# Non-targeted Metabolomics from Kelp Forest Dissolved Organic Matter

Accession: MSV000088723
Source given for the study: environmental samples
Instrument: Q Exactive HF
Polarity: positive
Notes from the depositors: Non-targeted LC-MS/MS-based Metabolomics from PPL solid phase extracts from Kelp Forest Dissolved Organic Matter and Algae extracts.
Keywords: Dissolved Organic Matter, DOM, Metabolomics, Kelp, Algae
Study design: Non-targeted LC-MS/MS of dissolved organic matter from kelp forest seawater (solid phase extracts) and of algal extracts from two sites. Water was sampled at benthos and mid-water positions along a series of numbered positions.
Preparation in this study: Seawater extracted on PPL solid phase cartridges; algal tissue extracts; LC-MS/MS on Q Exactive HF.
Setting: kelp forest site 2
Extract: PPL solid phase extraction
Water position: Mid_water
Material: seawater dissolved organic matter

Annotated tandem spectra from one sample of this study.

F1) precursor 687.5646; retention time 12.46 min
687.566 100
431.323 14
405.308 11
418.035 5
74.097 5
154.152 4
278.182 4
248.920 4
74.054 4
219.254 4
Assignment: Not annotated.

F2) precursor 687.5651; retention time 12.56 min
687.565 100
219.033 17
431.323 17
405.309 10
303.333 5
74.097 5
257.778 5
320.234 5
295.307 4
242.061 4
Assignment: No confident match or formula.

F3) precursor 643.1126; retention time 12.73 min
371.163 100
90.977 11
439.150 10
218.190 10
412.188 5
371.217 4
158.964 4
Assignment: No annotation.

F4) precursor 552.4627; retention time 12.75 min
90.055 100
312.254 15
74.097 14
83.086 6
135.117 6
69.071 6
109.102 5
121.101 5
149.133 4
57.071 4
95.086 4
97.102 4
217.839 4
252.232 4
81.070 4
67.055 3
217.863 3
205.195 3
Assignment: Ion C33H62NO5+, likely [M+H]+ of C33H61NO5; structure open. Class: Carboxylic acids and derivatives.
Structure candidates for C33H61NO5 [M+H]+, most likely first: COC(=O)CNC(=O)CC(CCCCCCCCCC(C)C)OC(=O)CCC=CCCCCCCCC(C)C (in silico): 0.15 | none of these: 0.85
Peak formulas, by exact mass: 57.071 C4H9+ | 69.071 C5H9+ | 74.097 C4H12N+ | 83.086 C6H11+ | 90.055 C3H8NO2+ | 109.102 C8H13+ | 121.101 C9H13+ | 135.117 C10H15+ | 149.133 C11H17+ | 312.254 C18H34NO3+

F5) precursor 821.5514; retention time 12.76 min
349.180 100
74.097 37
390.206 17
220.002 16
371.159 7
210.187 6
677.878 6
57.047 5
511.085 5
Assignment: No confident match or formula.

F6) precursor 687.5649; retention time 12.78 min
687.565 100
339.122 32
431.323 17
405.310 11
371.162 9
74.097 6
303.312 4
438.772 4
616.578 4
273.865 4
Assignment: Unknown.

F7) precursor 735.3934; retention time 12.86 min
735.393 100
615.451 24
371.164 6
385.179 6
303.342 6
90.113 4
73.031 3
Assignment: Not annotated.

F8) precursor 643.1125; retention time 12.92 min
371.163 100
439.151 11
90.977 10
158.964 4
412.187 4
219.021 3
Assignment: Not annotated.

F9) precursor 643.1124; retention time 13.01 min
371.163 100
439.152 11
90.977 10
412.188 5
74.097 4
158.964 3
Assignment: No confident match or formula.

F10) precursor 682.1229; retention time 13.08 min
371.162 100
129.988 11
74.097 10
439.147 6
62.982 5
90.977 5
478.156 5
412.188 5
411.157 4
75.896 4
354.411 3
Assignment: No annotation.

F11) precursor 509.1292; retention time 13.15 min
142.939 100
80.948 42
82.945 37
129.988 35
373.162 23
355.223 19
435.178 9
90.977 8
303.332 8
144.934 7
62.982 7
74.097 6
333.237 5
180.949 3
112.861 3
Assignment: Unassigned.

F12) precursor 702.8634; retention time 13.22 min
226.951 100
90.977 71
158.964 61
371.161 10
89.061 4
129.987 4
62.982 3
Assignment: Unassigned.

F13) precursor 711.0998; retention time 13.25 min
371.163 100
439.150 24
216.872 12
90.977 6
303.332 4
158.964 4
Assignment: Not annotated.

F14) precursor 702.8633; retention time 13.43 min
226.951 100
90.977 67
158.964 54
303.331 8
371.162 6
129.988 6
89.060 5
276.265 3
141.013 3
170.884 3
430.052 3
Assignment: No confident match or formula.

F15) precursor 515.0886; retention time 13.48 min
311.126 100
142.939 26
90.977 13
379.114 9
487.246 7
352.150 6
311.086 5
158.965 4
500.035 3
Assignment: Unknown.

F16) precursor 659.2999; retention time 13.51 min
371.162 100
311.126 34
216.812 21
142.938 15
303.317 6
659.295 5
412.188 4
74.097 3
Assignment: No annotation.

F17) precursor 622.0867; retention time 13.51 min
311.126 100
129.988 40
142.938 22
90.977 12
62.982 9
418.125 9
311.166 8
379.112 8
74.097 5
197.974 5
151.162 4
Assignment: Unknown.

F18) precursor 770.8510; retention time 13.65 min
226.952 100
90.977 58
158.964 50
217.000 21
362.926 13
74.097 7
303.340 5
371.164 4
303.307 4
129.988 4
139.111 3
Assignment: Unknown.

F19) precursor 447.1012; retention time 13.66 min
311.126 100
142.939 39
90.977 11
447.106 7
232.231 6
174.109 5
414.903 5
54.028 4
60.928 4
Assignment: Not annotated.

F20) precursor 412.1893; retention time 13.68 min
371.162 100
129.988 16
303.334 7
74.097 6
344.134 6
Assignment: No annotation.

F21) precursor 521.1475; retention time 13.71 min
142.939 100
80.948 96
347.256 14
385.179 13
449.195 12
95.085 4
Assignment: Unknown.

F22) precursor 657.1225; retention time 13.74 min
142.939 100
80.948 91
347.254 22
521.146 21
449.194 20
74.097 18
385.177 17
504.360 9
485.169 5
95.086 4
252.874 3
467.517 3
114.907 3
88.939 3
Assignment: Not annotated.

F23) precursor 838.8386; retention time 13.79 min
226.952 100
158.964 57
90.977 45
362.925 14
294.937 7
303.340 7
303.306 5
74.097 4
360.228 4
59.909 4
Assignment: No confident match or formula.

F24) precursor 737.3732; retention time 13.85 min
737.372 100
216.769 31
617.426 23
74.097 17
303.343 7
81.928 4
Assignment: No confident match or formula.

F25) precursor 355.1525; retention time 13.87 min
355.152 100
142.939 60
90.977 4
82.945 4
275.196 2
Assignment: Unknown.

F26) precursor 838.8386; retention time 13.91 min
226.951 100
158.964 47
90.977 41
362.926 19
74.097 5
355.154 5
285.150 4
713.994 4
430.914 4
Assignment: No confident match or formula.

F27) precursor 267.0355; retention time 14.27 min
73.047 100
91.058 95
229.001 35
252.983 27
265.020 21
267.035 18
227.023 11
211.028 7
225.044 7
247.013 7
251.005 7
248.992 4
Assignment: Not annotated.

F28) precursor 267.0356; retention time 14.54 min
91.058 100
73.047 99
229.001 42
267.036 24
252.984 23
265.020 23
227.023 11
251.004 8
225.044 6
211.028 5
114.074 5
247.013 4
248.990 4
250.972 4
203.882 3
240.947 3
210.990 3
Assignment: Unknown.

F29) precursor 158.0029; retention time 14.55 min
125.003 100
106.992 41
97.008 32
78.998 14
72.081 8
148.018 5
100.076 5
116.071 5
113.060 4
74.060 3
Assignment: Not annotated.

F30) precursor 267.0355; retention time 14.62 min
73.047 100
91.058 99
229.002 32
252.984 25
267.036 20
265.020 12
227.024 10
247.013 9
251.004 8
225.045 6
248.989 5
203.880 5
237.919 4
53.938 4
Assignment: No annotation.

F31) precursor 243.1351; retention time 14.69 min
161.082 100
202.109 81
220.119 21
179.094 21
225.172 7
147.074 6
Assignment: The ion is C12H15N6+. This ion alone may not settle the call.
Peak formulas, by exact mass: 161.082 C8H9N4+ | 202.109 C10H12N5+
